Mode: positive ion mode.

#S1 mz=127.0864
58.0656 [51] = C3H8N+ (C3H3NO lost);
59.0608 [710] = C2H7N2+ (C4H4O lost);
60.0449 [78] = C2H6NO+ (C4H5N lost);
68.0499 [158] = C4H6N+ (C2H5NO lost);
69.0338 [234] = C4H5O+ (C2H6N2 lost);
82.0653 [86] = C5H8N+ (CH3NO lost);
84.0445 [89] = C4H6NO+ (C2H5N lost);
84.0810 [68] = C5H10N+ (HNCO lost);
85.0287 [91];
85.0398 [591] = C3H5N2O+ (C3H6 lost);
85.0761 [441] = C4H9N2+ (C2H2O lost);
86.0601 [111] = C4H8NO+ (C2H3N lost);
86.0967 [56];
99.0916 [167] = C5H11N2+ (CO lost);
109.0285 [127];
109.0760 [72] = C6H9N2+ (H2O lost);
110.0599 [110] = C6H8NO+ (NH3 lost);
127.0867 [999] = precursor
Composition C6H11N2O+; not identified further. Eluted at 5.9 min.

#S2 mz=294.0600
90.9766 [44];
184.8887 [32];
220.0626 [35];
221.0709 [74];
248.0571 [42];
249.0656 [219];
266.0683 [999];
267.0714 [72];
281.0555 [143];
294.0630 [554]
Not annotated. Eluted at 5.9 min.

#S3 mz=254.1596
59.0495 [26];
73.0288 [123] = C3H5O2+;
80.9480 [178];
87.0442 [999] = C4H7O2+;
89.0599 [63] = C4H9O2+;
103.0393 [24];
131.0331 [23];
131.0704 [154] = C6H11O3+;
151.0968 [67] = C6H15O4+;
172.0880 [22];
213.1138 [21];
219.1230 [75] = C10H19O5+ (H2O + NH3 lost)
C10H24NO6+; most likely C10H20O6 as [M+NH4]+. No structure assigned. Eluted at 5.9 min.
Ranked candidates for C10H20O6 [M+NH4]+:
- O=CCOCCOCCOCCOCCO: 0.07
- 2-[2-[2-(2-hydroxyethoxy)ethoxy]ethoxy]ethyl acetate, CC(=O)OCCOCCOCCOCCO (in silico): 0.03
- none of these: 0.90

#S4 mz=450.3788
57.0703 [424] = C4H9+;
67.0546 [79] = C5H7+;
71.0859 [381] = C5H11+;
73.0287 [995] = C3H5O2+;
80.9479 [96];
85.1013 [349] = C6H13+;
89.0598 [999];
93.0698 [60] = C7H9+;
95.0854 [71] = C7H11+;
104.8559 [57];
107.0704 [94] = C4H11O3+;
133.0861 [448];
155.0107 [64];
177.1122 [114];
195.1228 [987] = C8H19O5+;
223.1181 [74] = C9H19O6+;
280.9075 [60];
405.3562 [86] = C23H49O5+ (CH3NO lost)
C24H52NO6+; most likely C24H48O6 as [M+NH4]+. No structure assigned. Likely class: Carboxylic acids and derivatives. Eluted at 5.9 min.
Ranked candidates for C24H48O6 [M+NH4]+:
- CCCCCCCCCCCCCCCOCCOCCOCCOCCOC=O (in silico): 0.20
- none of these: 0.80

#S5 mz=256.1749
87.0441 [43] = C4H7O2+;
89.0597 [999] = C4H9O2+ from *CCOCCO;
112.1315 [33];
133.0859 [587] = C6H13O3+ from *CCOCCOCCO;
151.0971 [41] = C6H15O4+ from *OCCOCCOCCO;
177.1123 [50] = C8H17O4+ from *CCOCCOCCOCCO;
206.8987 [28];
226.2760 [29];
239.1489 [486] = C10H23O6+ (NH3 lost)
C10H22O6, seen as [M+NH4]+; assigned to pentaethylene glycol, OCCOCCOCCOCCOCCO. Eluted at 6.1 min.
Ranked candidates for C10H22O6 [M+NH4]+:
- pentaethylene glycol, OCCOCCOCCOCCOCCO: 0.91
- none of these: 0.09

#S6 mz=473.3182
64.8888 [62];
76.0181 [68];
87.0440 [80];
89.0595 [86];
104.9676 [72];
176.8213 [76];
211.0428 [78];
249.0670 [125] = C13H14O3P+;
305.1300 [439] = C17H22O3P+;
361.1924 [999] = C21H30O3P+;
362.1951 [150];
413.2584 [75];
417.2557 [338] = C25H38O3P+ (C4H8 lost)
C29H46O3P+; most likely C29H45O3P as [M+H]+. No structure assigned. Likely class: Benzene and substituted derivatives. Eluted at 6.1 min.
Ranked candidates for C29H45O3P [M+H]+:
- CC(C)(C)c1ccc(OP(C)(=O)Oc2ccc(C(C)(C)C)cc2C(C)(C)C)c(C(C)(C)C)c1: 0.25
- bis(2,4-ditert-butylphenyl) methyl phosphite, COP(Oc1ccc(C(C)(C)C)cc1C(C)(C)C)Oc1ccc(C(C)(C)C)cc1C(C)(C)C: 0.14
- Cc1cc(C(C)(C)C)c(OP(O)Oc2ccc(C(C)(C)C)cc2C(C)(C)C)c(C(C)(C)C)c1: 0.11
- none of these: 0.50

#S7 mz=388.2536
87.0439 [42] = C4H7O2+;
89.0598 [999] = C4H9O2+ from *CCOCCO;
97.9419 [26];
107.0699 [28];
133.0858 [771] = C6H13O3+ from *CCOCCOCCO;
177.1118 [158] = C8H17O4+ from *CCOCCOCCOCCO;
225.7921 [28];
239.1477 [28];
320.8464 [33];
327.1993 [33];
338.1028 [30];
371.2278 [227] = C16H35O9+ (NH3 lost)
C16H34O9, seen as [M+NH4]+; assigned to Octaethylene glycol, OCCOCCOCCOCCOCCOCCOCCOCCO. Eluted at 6.2 min.
Ranked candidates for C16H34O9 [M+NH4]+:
- Octaethylene glycol, OCCOCCOCCOCCOCCOCCOCCOCCO: 0.90
- none of these: 0.10

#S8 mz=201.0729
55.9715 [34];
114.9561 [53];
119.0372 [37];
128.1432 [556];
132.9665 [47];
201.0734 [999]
No annotation. Eluted at 6.2 min.

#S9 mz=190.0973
66.0341 [81] = C4H4N+;
73.0285 [25];
84.0445 [197] = C4H6NO+;
104.0082 [20];
107.0603 [448] = C6H7N2+ (C4H5NO lost);
120.9484 [28];
121.9573 [20];
121.9729 [39];
122.9645 [71];
123.9722 [141];
125.0709 [438] = C6H9N2O+ (C4H3N lost);
130.0242 [34];
148.0865 [128] = C8H10N3+ (C2H2O lost);
149.0817 [25];
162.0554 [21];
165.9615 [21];
172.0863 [25] = C10H10N3+ (H2O lost);
190.0970 [999] = precursor
C10H12N3O+; most likely C10H11N3O as [M+H]+. No structure assigned. Eluted at 6.3 min.
Ranked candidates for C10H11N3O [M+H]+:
- Cc1cc(C)n2c(=O)cc(C)nc2n1 (in silico): 0.20
- none of these: 0.80

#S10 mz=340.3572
57.0704 [18] = C4H9+;
69.0697 [9] = C5H9+;
71.0496 [10] = C4H7O+;
87.0437 [15];
88.0757 [152] = C4H10NO+;
95.0684 [9];
340.3573 [999] = precursor
C22H46NO+; most likely C22H45NO as [M+H]+. No structure assigned. Eluted at 6.3 min.
Ranked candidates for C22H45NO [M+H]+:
- N-octadecylbutanamide, CCCCCCCCCCCCCCCCCCNC(=O)CCC: 0.47
- 2-methyl-N-octadecylpropanamide, CCCCCCCCCCCCCCCCCCNC(=O)C(C)C: 0.04
- none of these: 0.49

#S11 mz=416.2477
73.0285 [999] = C3H5O2+;
87.0439 [56] = C4H7O2+;
89.0597 [888] = C4H9O2+;
133.0858 [707] = C6H13O3+;
177.1116 [79] = C8H17O4+;
194.0548 [64];
361.9961 [53];
371.2285 [99] = C16H35O9+ (CH3NO lost)
C17H38NO10+; most likely C17H34O10 as [M+NH4]+. No structure assigned. Eluted at 6.3 min.
Ranked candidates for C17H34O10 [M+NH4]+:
- O=COCCOCCOCCOCCOCCOCCOCCOCCO (in silico): 0.21
- none of these: 0.79

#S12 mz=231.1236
82.0650 [42] = C5H8N+;
83.0605 [73] = C4H7N2+;
107.0605 [98] = C6H7N2+;
110.0713 [14] = C5H8N3+;
120.9482 [11];
120.9647 [17];
121.9725 [53];
123.9723 [42];
125.0710 [21] = C6H9N2O+;
126.0550 [13];
148.0867 [105] = C8H10N3+ (C4H5NO lost);
149.0710 [58] = C8H9N2O+ (C4H6N2 lost);
150.0663 [165] = C7H8N3O+ (C5H7N lost);
167.9618 [46];
172.0868 [13] = C10H10N3+ (C2H5NO lost);
189.1135 [55] = C10H13N4+ (C2H2O lost);
190.0977 [25] = C10H12N3O+ (C2H3N lost);
231.1239 [999] = precursor
C12H15N4O+; most likely C12H14N4O as [M+H]+. No structure assigned. Eluted at 6.3 min.
Ranked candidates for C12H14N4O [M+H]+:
- Cc1cc(-n2c(C)nc(C)cc2=O)nc(C)n1 (in silico): 0.06
- Cc1cc(N2N=C(C3CC3)CC2=O)nc(C)n1: 0.04
- none of these: 0.90

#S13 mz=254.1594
59.0495 [24];
73.0288 [93] = C3H5O2+;
85.0502 [22];
87.0441 [999] = C4H7O2+;
89.0599 [34];
89.9996 [25];
115.9426 [23];
127.0304 [28];
131.0337 [25];
131.0707 [147] = C6H11O3+;
151.0962 [39];
175.0969 [27];
219.1236 [119] = C10H19O5+ (H2O + NH3 lost);
237.1349 [25]
Composition C10H24NO6+; not identified further. Eluted at 6.4 min.

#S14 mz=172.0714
70.0404 [24];
72.0447 [90] = C3H6NO+;
89.0709 [121] = C3H9N2O+ (C3HNO2 lost);
100.1118 [29];
130.0610 [999] = C4H8N3O2+ (C2H2O lost);
131.0644 [21];
172.0719 [34] = precursor
C6H10N3O3+; most likely C6H9N3O3 as [M+H]+. No structure assigned. Eluted at 6.5 min.
Ranked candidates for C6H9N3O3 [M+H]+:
- 1-[2-(nitromethylidene)imidazolidin-1-yl]ethanone, CC(=O)N1CCNC1=C[N+](=O)[O-]: 0.11
- none of these: 0.89

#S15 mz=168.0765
59.0607 [34];
85.0397 [31];
89.0597 [78];
109.0397 [33];
125.0820 [140];
125.0903 [21];
126.0662 [265] = C5H8N3O+ (C2H2O lost);
127.0501 [58] = C5H7N2O2+ (C2H3N lost);
127.0613 [75];
150.0661 [999] = C7H8N3O+ (H2O lost);
151.0696 [36];
151.0965 [39];
168.0767 [768] = precursor
C7H10N3O2+; most likely C7H9N3O2 as [M+H]+. No structure assigned. Eluted at 6.5 min.
Ranked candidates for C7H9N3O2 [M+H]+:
- N-(6-methoxypyrimidin-4-yl)acetamide, COc1cc(NC(C)=O)ncn1: 0.06
- CC(=O)c1c(N)nc(C)[nH]c1=O (in silico): 0.04
- N-(2-methyl-6-oxo-1H-pyrimidin-4-yl)acetamide, CC(=O)Nc1cc(=O)[nH]c(C)n1 (in silico): 0.03
- none of these: 0.87

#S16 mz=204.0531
84.0444 [40] = C4H6NO+;
116.9515 [27];
121.0159 [116] = C4H6KN2+ (C4H5NO lost);
126.0548 [45];
138.0547 [219];
139.0270 [171] = C4H8KN2O+ (C4H3N lost);
144.0653 [42];
162.0427 [999] = C6H9KN3+ (C2H2O lost);
163.0465 [37];
180.9548 [40]
Composition C8H11KN3O+; not identified further. Another ion of the same compound would help confirm this. Eluted at 6.5 min.

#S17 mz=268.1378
56.0391 [26];
59.0629 [22];
73.0286 [999] = C3H5O2+;
89.0598 [300] = C4H9O2+;
98.9842 [180];
120.0590 [27];
133.0857 [130] = C6H13O3+;
177.1120 [33];
184.0246 [45];
195.1224 [240] = C8H19O5+ (C2H3NO2 lost);
201.8448 [32];
223.1176 [71] = C9H19O6+ (CH3NO lost)
C10H22NO7+; most likely C10H18O7 as [M+NH4]+. No structure assigned. Likely class: Carboxylic acids and derivatives. Eluted at 6.6 min.
Ranked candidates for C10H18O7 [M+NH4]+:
- 2-[2-[2-(2-formyloxyethoxy)ethoxy]ethoxy]ethyl formate, O=COCCOCCOCCOCCOC=O: 0.44
- O=CC(=O)OCCOCCOCCOCCO (in silico): 0.06
- none of these: 0.50

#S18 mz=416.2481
73.0285 [999] = C3H5O2+;
78.9711 [56];
81.9350 [67];
89.0596 [986] = C4H9O2+;
133.0858 [702] = C6H13O3+;
175.2133 [54];
177.1120 [135] = C8H17O4+;
358.2374 [62];
371.2262 [132] = C16H35O9+ (CH3NO lost)
C17H38NO10+; most likely C17H34O10 as [M+NH4]+. No structure assigned. Eluted at 6.7 min.
Ranked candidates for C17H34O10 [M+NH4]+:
- O=COCCOCCOCCOCCOCCOCCOCCOCCO (in silico): 0.21
- none of these: 0.79

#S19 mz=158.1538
57.0703 [115] = C4H9+;
60.0448 [49] = C2H6NO+ (C7H14 lost);
70.0655 [60] = C4H8N+ (C5H12O lost);
72.0811 [36] = C4H10N+ (C5H10O lost);
74.0601 [27] = C3H8NO+ (C6H12 lost);
86.0962 [27] = C5H12N+ (C4H8O lost);
98.0959 [26] = C6H12N+ (C3H8O lost);
99.0804 [156] = C6H11O+ (C3H9N lost);
100.0759 [250] = C5H10NO+ (C4H10 lost);
102.0912 [409] = C5H12NO+ (C4H8 lost);
112.1119 [27] = C7H14N+ (C2H6O lost);
113.0710 [32];
116.0457 [26];
117.8831 [24];
128.0704 [29];
137.8474 [22];
142.1224 [35] = C8H16NO+ (CH4 lost);
158.1539 [999] = precursor
C9H20NO+; most likely C9H19NO as [M+H]+. No structure assigned. Eluted at 6.7 min.
Ranked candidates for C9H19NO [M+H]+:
- N,N-dibutylformamide, CCCCN(C=O)CCCC: 0.08
- N-heptylacetamide, CCCCCCCNC(C)=O: 0.05
- 3-methyl-N-propylpentanamide, CCCNC(=O)CC(C)CC: 0.05
- none of these: 0.82

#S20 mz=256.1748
89.0596 [999] = C4H9O2+ from *CCOCCO;
133.0857 [596] = C6H13O3+ from *CCOCCOCCO;
151.0966 [63] = C6H15O4+ from *OCCOCCOCCO;
196.8807 [58];
213.0537 [47];
239.1490 [650] = C10H23O6+ (NH3 lost)
C10H22O6, seen as [M+NH4]+; assigned to pentaethylene glycol, OCCOCCOCCOCCOCCO. Eluted at 6.8 min.
Ranked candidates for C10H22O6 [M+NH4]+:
- pentaethylene glycol, OCCOCCOCCOCCOCCO: 0.91
- none of these: 0.09

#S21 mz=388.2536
87.0438 [37];
89.0598 [999] = C4H9O2+ from *CCOCCO;
129.0789 [32];
133.0859 [623] = C6H13O3+ from *CCOCCOCCO;
144.8742 [34];
177.1123 [149] = C8H17O4+ from *CCOCCOCCOCCO;
371.2288 [203] = C16H35O9+ (NH3 lost)
C16H34O9, seen as [M+NH4]+; assigned to Octaethylene glycol, OCCOCCOCCOCCOCCOCCOCCOCCO. Eluted at 6.8 min.
Ranked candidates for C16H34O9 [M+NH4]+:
- Octaethylene glycol, OCCOCCOCCOCCOCCOCCOCCOCCO: 0.90
- none of these: 0.10

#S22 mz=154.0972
59.0608 [150] = C2H7N2+ (C5H5NO lost);
68.0498 [43] = C4H6N+ (C3H6N2O lost);
70.0653 [79] = C4H8N+ (C3H4N2O lost);
89.0019 [116];
95.0603 [170] = C5H7N2+ (C2H5NO lost);
98.0069 [77];
101.0107 [88];
109.0759 [93] = C6H9N2+ (CH3NO lost);
111.0664 [103];
111.0917 [95] = C6H11N2+ (HNCO lost);
112.0503 [40] = C4H6N3O+ (C3H6 lost);
112.0868 [360] = C5H10N3+ (C2H2O lost);
113.0708 [86] = C5H9N2O+ (C2H3N lost);
113.1073 [118];
114.0910 [39] = C6H12NO+ (CN2 lost);
126.0660 [922] = C5H8N3O+ (C2H4 lost);
136.0865 [176] = C7H10N3+ (H2O lost);
154.0972 [999] = precursor
C7H12N3O+; most likely C7H11N3O as [M+H]+. No structure assigned. Eluted at 6.9 min.
Ranked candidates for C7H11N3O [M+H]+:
- N-Acetylhistamine, CC(=O)NCCc1c[nH]cn1: 0.34
- none of these: 0.66

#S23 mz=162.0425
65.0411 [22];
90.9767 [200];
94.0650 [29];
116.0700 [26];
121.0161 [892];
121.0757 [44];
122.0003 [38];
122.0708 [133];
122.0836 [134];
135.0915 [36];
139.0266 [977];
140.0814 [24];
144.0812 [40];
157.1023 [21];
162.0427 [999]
No confident match or formula. Eluted at 7.1 min.

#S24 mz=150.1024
56.0499 [11];
68.0497 [92] = C4H6N+ (C4H6N2 lost);
82.0652 [13];
82.9448 [17];
83.0604 [15] = C4H7N2+ (C4H5N lost);
89.0596 [48];
92.0493 [11];
106.0730 [36];
107.0597 [9];
108.0556 [11];
108.0807 [10];
109.0760 [345] = C6H9N2+ (C2H3N lost);
110.0599 [83];
110.0839 [214];
123.0916 [55] = C7H11N2+ (HCN lost);
133.0760 [200] = C8H9N2+ (NH3 lost);
134.0710 [73] = C7H8N3+ (CH4 lost);
150.1023 [999] = precursor
Composition C8H12N3+; not identified further. Eluted at 7.1 min.

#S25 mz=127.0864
58.0657 [70] = C3H8N+ (C3H3NO lost);
59.0608 [790] = C2H7N2+ (C4H4O lost);
60.0448 [59] = C2H6NO+ (C4H5N lost);
68.0498 [240] = C4H6N+ (C2H5NO lost);
69.0338 [201] = C4H5O+ (C2H6N2 lost);
69.0701 [38] = C5H9+ (CH2N2O lost);
82.0653 [97] = C5H8N+ (CH3NO lost);
84.0809 [70] = C5H10N+ (HNCO lost);
85.0284 [41];
85.0397 [183] = C3H5N2O+ (C3H6 lost);
85.0761 [525] = C4H9N2+ (C2H2O lost);
86.0601 [133] = C4H8NO+ (C2H3N lost);
86.0964 [94];
99.0915 [171] = C5H11N2+ (CO lost);
109.0759 [54] = C6H9N2+ (H2O lost);
110.0599 [67] = C6H8NO+ (NH3 lost);
111.0915 [52];
127.0866 [999] = precursor
Composition C6H11N2O+; not identified further. Eluted at 7.2 min.

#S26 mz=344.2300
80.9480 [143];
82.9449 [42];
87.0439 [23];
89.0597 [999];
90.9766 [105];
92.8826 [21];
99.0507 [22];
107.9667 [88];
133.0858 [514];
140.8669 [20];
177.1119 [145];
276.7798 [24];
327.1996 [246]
No confident match or formula. Eluted at 7.5 min.

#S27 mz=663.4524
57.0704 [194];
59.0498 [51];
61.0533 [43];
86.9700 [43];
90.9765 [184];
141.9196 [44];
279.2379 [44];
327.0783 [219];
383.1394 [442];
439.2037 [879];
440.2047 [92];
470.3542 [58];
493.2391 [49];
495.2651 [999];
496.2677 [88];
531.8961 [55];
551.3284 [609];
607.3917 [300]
No annotation. Eluted at 7.5 min.

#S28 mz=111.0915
59.0608 [7] = C2H7N2+ (C4H4 lost);
69.0450 [16] = C3H5N2+ (C3H6 lost);
70.0291 [5];
70.0654 [156] = C4H8N+ (C2H3N lost);
83.0604 [10] = C4H7N2+ (C2H4 lost);
88.0043 [45];
89.0019 [9];
93.0446 [6];
94.0651 [5];
95.0603 [5];
97.0095 [29];
98.0070 [7];
111.0916 [999] = precursor
Composition C6H11N2+; not identified further. Eluted at 7.6 min.

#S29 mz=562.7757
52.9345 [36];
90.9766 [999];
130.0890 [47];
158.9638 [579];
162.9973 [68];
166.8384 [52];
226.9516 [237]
Unknown. Eluted at 7.8 min.

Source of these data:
Source given for the study: environmental samples
MS platform: Q Exactive
Preparation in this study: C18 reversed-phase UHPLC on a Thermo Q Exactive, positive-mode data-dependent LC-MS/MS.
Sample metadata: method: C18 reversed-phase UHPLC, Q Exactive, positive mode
Dataset: EMP 500 Metabolomics
